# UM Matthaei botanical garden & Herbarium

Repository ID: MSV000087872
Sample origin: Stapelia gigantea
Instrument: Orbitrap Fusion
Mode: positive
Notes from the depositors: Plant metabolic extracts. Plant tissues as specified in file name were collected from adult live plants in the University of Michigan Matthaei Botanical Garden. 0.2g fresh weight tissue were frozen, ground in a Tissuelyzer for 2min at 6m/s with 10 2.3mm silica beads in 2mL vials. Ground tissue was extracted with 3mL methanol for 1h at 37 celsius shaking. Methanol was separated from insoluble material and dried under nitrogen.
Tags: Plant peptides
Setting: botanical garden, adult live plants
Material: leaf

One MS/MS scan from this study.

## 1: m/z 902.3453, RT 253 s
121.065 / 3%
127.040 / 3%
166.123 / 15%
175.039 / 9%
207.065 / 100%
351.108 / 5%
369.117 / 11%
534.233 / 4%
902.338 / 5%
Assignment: Unassigned.
